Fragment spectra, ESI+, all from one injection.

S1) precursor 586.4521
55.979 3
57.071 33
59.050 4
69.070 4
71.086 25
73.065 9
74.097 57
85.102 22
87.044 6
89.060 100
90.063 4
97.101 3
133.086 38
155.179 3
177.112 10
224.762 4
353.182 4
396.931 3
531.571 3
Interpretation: The ion is C29H64NO10+. (p = 1.00). Retention 556 s.
Peak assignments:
- 177.112 = C8H17O4+
- 133.086 = C6H13O3+
- 89.060 = C4H9O2+
- 87.044 = C4H7O2+
- 85.102 = C6H13+
- 73.065 = C4H9O+
- 71.086 = C5H11+
- 57.071 = C4H9+

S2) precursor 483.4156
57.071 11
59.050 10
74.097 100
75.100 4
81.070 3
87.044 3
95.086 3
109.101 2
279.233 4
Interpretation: Formula only (level 4): C28H54N2O4, [M+H]+. Retention 557 s.
Peak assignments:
- 74.097 = C4H12N+
- 59.050 = C3H7O+
- 57.071 = C4H9+

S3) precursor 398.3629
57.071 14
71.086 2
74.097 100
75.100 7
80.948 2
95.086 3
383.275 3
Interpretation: C24H48NO3+; most likely C24H47NO3 as [M+H]+. No structure assigned. (p = 0.72). Retention 558 s.
Peak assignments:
- 74.097 = C4H12N+
- 57.071 = C4H9+

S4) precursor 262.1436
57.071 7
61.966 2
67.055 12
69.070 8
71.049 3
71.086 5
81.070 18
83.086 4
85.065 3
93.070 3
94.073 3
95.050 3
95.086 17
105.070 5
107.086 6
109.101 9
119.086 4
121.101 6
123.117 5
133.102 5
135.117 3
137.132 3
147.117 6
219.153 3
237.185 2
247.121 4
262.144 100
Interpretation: The ion is C15H20NO3+. (p = 0.98). Retention 559 s.
Peak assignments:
- 262.144 = C15H20NO3+ precursor
- 247.121 = C14H17NO3+•
- 147.117 = C11H15+
- 137.132 = C10H17+
- 135.117 = C10H15+
- 133.102 = C10H13+
- 123.117 = C9H15+
- 121.101 = C9H13+
- 119.086 = C9H11+
- 109.101 = C8H13+
- 107.086 = C8H11+
- 105.070 = C8H9+
- 95.086 = C7H11+
- 95.050 = C6H7O+
- 93.070 = C7H9+
- 85.065 = C5H9O+
- 83.086 = C6H11+
- 81.070 = C6H9+
- 71.086 = C5H11+
- 71.049 = C4H7O+
- 69.070 = C5H9+
- 67.055 = C5H7+
- 57.071 = C4H9+

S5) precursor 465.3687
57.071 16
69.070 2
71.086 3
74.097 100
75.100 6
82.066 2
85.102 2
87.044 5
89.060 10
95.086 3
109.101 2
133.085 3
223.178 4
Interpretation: The ion is C27H49N2O4+. This ion alone may not settle the call. (p = 0.94). Retention 562 s.
Peak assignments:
- 87.044 = C4H7O2+
- 74.097 = C4H12N+
- 57.071 = C4H9+

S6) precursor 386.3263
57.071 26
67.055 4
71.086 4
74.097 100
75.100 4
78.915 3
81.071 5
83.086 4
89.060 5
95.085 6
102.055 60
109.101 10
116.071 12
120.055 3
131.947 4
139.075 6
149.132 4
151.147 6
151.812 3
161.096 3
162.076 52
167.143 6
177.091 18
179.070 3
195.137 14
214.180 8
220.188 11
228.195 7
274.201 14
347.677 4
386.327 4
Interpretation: The ion is C22H44NO4+. (p = 0.99). Retention 564 s.
Peak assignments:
- 386.327 = C22H44NO4+ precursor
- 214.180 = C12H24NO2+
- 177.091 = C11H13O2+
- 167.143 = C11H19O+
- 162.076 = C6H12NO4+
- 149.132 = C11H17+
- 139.075 = C8H11O2+
- 116.071 = C5H10NO2+
- 109.101 = C8H13+
- 102.055 = C4H8NO2+
- 95.085 = C7H11+
- 83.086 = C6H11+
- 81.071 = C6H9+
- 74.097 = C4H12N+
- 71.086 = C5H11+
- 67.055 = C5H7+
- 57.071 = C4H9+

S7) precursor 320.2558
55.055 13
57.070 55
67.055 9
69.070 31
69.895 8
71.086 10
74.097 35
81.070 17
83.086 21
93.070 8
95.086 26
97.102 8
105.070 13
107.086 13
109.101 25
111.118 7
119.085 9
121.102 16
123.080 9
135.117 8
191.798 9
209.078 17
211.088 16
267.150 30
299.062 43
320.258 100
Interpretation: The ion is C18H35NNaO2+. This ion alone may not settle the call. (p = 0.98). Retention 565 s.
Peak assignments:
- 320.258 = C18H35NNaO2+ precursor
- 135.117 = C10H15+
- 123.080 = C8H11O+
- 121.102 = C9H13+
- 119.085 = C9H11+
- 111.118 = C8H15+
- 109.101 = C8H13+
- 107.086 = C8H11+
- 105.070 = C8H9+
- 97.102 = C7H13+
- 95.086 = C7H11+
- 93.070 = C7H9+
- 83.086 = C6H11+
- 81.070 = C6H9+
- 74.097 = C4H12N+
- 71.086 = C5H11+
- 69.070 = C5H9+
- 67.055 = C5H7+
- 57.070 = C4H9+
- 55.055 = C4H7+

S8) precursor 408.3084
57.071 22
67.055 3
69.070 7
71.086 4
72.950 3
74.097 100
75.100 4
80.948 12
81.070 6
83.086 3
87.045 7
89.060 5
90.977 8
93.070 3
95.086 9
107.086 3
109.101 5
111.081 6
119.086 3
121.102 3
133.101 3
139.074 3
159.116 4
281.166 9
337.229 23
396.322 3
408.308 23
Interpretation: The ion is C22H43NNaO4+. This ion alone may not settle the call. (p = 0.93). Retention 569 s.
Peak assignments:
- 408.308 = C22H43NNaO4+ precursor
- 111.081 = C7H11O+
- 109.101 = C8H13+
- 95.086 = C7H11+
- 87.045 = C4H7O2+
- 81.070 = C6H9+
- 74.097 = C4H12N+
- 69.070 = C5H9+
- 57.071 = C4H9+

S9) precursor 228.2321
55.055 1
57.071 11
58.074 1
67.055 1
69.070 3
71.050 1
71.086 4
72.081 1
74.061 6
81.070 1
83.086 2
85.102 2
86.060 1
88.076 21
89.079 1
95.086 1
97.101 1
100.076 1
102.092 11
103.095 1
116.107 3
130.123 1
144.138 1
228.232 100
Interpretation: [M+H]+ of C14H29NO: Tetradecanamide, CCCCCCCCCCCCCC(N)=O, or an isomer much like it. Class: Fatty Acyls. (p = 0.93). Retention 572 s.
Candidates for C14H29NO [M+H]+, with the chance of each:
- 0.93 Tetradecanamide, CCCCCCCCCCCCCC(N)=O
- 0.07 something else
Peak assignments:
- 228.232 = C14H30NO+ precursor
- 130.123 = C7H16NO+
- 116.107 = C6H14NO+
- 102.092 = C5H12NO+
- 100.076 = C5H10NO+
- 97.101 = C7H13+
- 95.086 = C7H11+
- 88.076 = C4H10NO+
- 86.060 = C4H8NO+
- 85.102 = C6H13+
- 83.086 = C6H11+
- 74.061 = C3H8NO+
- 71.086 = C5H11+
- 71.050 = C4H7O+
- 69.070 = C5H9+
- 57.071 = C4H9+
- 55.055 = C4H7+

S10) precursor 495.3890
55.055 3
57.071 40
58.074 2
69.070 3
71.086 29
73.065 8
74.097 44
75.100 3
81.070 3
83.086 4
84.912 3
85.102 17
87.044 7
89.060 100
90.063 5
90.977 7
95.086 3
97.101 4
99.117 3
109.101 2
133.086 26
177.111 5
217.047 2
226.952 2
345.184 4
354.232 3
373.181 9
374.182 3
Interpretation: C26H55O8+; most likely C26H54O8 as [M+H]+. No structure assigned. (p = 0.92). Retention 578 s.
Candidates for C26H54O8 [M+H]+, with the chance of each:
- 0.48 Dodecylheptaglycol, CCCCCCCCCCCCOCCOCCOCCOCCOCCOCCOCCO
- 0.52 something else
Peak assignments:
- 133.086 = C6H13O3+
- 89.060 = C4H9O2+
- 87.044 = C4H7O2+
- 85.102 = C6H13+
- 73.065 = C4H9O+
- 71.086 = C5H11+
- 57.071 = C4H9+

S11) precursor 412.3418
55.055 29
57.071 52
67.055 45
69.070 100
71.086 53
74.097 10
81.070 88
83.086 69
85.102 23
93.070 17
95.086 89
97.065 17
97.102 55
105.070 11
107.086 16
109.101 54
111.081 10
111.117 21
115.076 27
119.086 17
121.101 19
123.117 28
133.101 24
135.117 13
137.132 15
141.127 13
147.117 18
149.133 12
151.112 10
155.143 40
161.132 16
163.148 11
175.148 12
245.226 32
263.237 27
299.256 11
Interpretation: The ion is C24H46NO4+. (p = 0.95). Retention 579 s.
Peak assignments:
- 175.148 = C13H19+
- 163.148 = C12H19+
- 161.132 = C12H17+
- 155.143 = C10H19O+
- 151.112 = C10H15O+
- 149.133 = C11H17+
- 147.117 = C11H15+
- 141.127 = C9H17O+
- 137.132 = C10H17+
- 135.117 = C10H15+
- 133.101 = C10H13+
- 123.117 = C9H15+
- 121.101 = C9H13+
- 119.086 = C9H11+
- 115.076 = C6H11O2+
- 111.117 = C8H15+
- 111.081 = C7H11O+
- 109.101 = C8H13+
- 107.086 = C8H11+
- 105.070 = C8H9+
- 97.102 = C7H13+
- 97.065 = C6H9O+
- 95.086 = C7H11+
- 93.070 = C7H9+
- 85.102 = C6H13+
- 83.086 = C6H11+
- 81.070 = C6H9+
- 74.097 = C4H12N+
- 71.086 = C5H11+
- 69.070 = C5H9+
- 67.055 = C5H7+
- 57.071 = C4H9+
- 55.055 = C4H7+

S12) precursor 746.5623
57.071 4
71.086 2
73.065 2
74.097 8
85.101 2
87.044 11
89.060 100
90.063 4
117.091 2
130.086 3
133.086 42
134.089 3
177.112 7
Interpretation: C37H80NO13+; most likely C37H76O13 as [M+NH4]+. No structure assigned. Class: Organooxygen compounds. (p = 0.94). Retention 581 s.
Candidates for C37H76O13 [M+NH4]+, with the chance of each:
- 0.30 CCCCCCCCCCCCCOCCOCCOCCOCCOCCOCCOCCOCCOCCOCCOCCOCCO
- 0.06 CC(C)CCCCCCCCCCOCCOCCOCCOCCOCCOCCOCCOCCOCCOCCOCCOCCO
- 0.64 something else
Peak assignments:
- 177.112 = C8H17O4+
- 133.086 = C6H13O3+
- 89.060 = C4H9O2+
- 87.044 = C4H7O2+

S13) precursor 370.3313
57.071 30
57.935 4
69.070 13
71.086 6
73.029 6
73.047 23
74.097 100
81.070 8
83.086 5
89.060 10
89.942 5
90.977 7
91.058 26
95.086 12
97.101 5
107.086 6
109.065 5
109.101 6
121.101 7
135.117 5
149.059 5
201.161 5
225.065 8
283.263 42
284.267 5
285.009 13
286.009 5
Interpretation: The ion is C22H44NO3+. (p = 1.00). Retention 581 s.
Peak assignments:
- 283.263 = C18H35O2+
- 135.117 = C10H15+
- 121.101 = C9H13+
- 109.101 = C8H13+
- 109.065 = C7H9O+
- 107.086 = C8H11+
- 97.101 = C7H13+
- 95.086 = C7H11+
- 83.086 = C6H11+
- 81.070 = C6H9+
- 74.097 = C4H12N+
- 73.029 = C3H5O2+
- 71.086 = C5H11+
- 69.070 = C5H9+
- 57.071 = C4H9+

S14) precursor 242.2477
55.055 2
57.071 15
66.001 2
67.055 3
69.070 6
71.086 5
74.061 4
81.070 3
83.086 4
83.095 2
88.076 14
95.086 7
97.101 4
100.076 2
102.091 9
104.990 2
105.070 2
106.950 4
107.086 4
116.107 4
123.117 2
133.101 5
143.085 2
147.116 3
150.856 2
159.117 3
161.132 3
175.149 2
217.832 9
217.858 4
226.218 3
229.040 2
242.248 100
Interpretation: C15H32NO+; most likely C15H31NO as [M+H]+. No structure assigned. (p = 0.93). Retention 586 s.
Candidates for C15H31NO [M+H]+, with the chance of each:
- 0.19 Pentadecanamide, CCCCCCCCCCCCCCC(N)=O
- 0.81 something else
Peak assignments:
- 242.248 = C15H32NO+ precursor
- 226.218 = C14H28NO+
- 123.117 = C9H15+
- 116.107 = C6H14NO+
- 107.086 = C8H11+
- 102.091 = C5H12NO+
- 100.076 = C5H10NO+
- 97.101 = C7H13+
- 95.086 = C7H11+
- 88.076 = C4H10NO+
- 83.086 = C6H11+
- 81.070 = C6H9+
- 74.061 = C3H8NO+
- 71.086 = C5H11+
- 69.070 = C5H9+
- 67.055 = C5H7+
- 57.071 = C4H9+
- 55.055 = C4H7+

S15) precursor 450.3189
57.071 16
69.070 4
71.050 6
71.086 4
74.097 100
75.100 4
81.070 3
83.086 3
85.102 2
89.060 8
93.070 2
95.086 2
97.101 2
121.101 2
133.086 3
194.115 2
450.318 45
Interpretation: The ion is C24H45NNaO5+. This ion alone may not settle the call. (p = 0.92). Retention 588 s.
Peak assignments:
- 450.318 = C24H45NNaO5+ precursor
- 74.097 = C4H12N+
- 71.086 = C5H11+
- 71.050 = C4H7O+
- 57.071 = C4H9+

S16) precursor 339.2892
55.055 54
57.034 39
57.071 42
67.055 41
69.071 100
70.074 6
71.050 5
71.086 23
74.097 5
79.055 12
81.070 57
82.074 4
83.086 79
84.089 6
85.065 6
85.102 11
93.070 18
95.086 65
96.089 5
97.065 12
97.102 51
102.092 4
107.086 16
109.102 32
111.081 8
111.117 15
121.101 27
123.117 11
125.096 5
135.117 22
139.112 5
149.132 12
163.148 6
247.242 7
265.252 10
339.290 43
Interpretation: The ion is C21H39O3+. (p = 1.00). Retention 591 s.
Peak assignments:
- 339.290 = C21H39O3+ precursor
- 247.242 = C18H31+
- 163.148 = C12H19+
- 149.132 = C11H17+
- 139.112 = C9H15O+
- 135.117 = C10H15+
- 125.096 = C8H13O+
- 123.117 = C9H15+
- 121.101 = C9H13+
- 111.117 = C8H15+
- 111.081 = C7H11O+
- 109.102 = C8H13+
- 107.086 = C8H11+
- 97.102 = C7H13+
- 97.065 = C6H9O+
- 95.086 = C7H11+
- 93.070 = C7H9+
- 85.102 = C6H13+
- 85.065 = C5H9O+
- 83.086 = C6H11+
- 81.070 = C6H9+
- 79.055 = C6H7+
- 71.086 = C5H11+
- 71.050 = C4H7O+
- 69.071 = C5H9+
- 67.055 = C5H7+
- 57.071 = C4H9+
- 57.034 = C3H5O+
- 55.055 = C4H7+

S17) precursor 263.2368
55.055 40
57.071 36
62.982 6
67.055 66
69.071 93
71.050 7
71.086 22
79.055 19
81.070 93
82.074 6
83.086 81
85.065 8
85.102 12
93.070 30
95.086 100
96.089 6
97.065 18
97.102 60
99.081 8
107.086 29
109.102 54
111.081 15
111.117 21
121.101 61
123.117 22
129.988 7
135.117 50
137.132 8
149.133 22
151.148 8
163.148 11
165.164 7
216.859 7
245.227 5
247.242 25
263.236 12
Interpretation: The ion is C18H31O+. (p = 1.00). Retention 591 s.
Peak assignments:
- 263.236 = C18H31O+ precursor
- 245.227 = C18H29+
- 165.164 = C12H21+
- 163.148 = C12H19+
- 151.148 = C11H19+
- 149.133 = C11H17+
- 137.132 = C10H17+
- 135.117 = C10H15+
- 123.117 = C9H15+
- 121.101 = C9H13+
- 111.117 = C8H15+
- 111.081 = C7H11O+
- 109.102 = C8H13+
- 107.086 = C8H11+
- 99.081 = C6H11O+
- 97.102 = C7H13+
- 97.065 = C6H9O+
- 95.086 = C7H11+
- 93.070 = C7H9+
- 85.102 = C6H13+
- 85.065 = C5H9O+
- 83.086 = C6H11+
- 81.070 = C6H9+
- 79.055 = C6H7+
- 71.086 = C5H11+
- 71.050 = C4H7O+
- 69.071 = C5H9+
- 67.055 = C5H7+
- 57.071 = C4H9+
- 55.055 = C4H7+

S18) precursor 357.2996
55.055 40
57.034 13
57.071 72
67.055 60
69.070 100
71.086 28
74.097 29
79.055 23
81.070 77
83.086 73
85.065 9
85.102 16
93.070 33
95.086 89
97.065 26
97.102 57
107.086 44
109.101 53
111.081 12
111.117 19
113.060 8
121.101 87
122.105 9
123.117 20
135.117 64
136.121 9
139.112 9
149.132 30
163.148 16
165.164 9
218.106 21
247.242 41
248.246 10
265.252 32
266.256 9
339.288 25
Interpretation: Lipid MG 18:1 (C21H40O4, [M+H]+); chains and positions are not fixed. (p = 0.97). Retention 592 s.
Peak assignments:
- 165.164 = C12H21+
- 163.148 = C12H19+
- 149.132 = C11H17+
- 139.112 = C9H15O+
- 135.117 = C10H15+
- 123.117 = C9H15+
- 121.101 = C9H13+
- 113.060 = C6H9O2+
- 111.117 = C8H15+
- 111.081 = C7H11O+
- 109.101 = C8H13+
- 107.086 = C8H11+
- 97.102 = C7H13+
- 97.065 = C6H9O+
- 95.086 = C7H11+
- 93.070 = C7H9+
- 85.102 = C6H13+
- 85.065 = C5H9O+
- 83.086 = C6H11+
- 81.070 = C6H9+
- 79.055 = C6H7+
- 71.086 = C5H11+
- 69.070 = C5H9+
- 67.055 = C5H7+
- 57.071 = C4H9+
- 57.034 = C3H5O+
- 55.055 = C4H7+

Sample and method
Source given for the study: environmental samples
Acquired on: Q Exactive HF
Preparation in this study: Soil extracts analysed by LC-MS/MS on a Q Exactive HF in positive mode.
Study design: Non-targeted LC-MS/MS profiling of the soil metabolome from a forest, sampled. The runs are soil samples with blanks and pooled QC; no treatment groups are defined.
Method: positive mode LC-MS/MS, Q Exactive HF
Material: forest soil
Setting: forest
Study: Tuebingen Forest Soil Meta-Metabolome
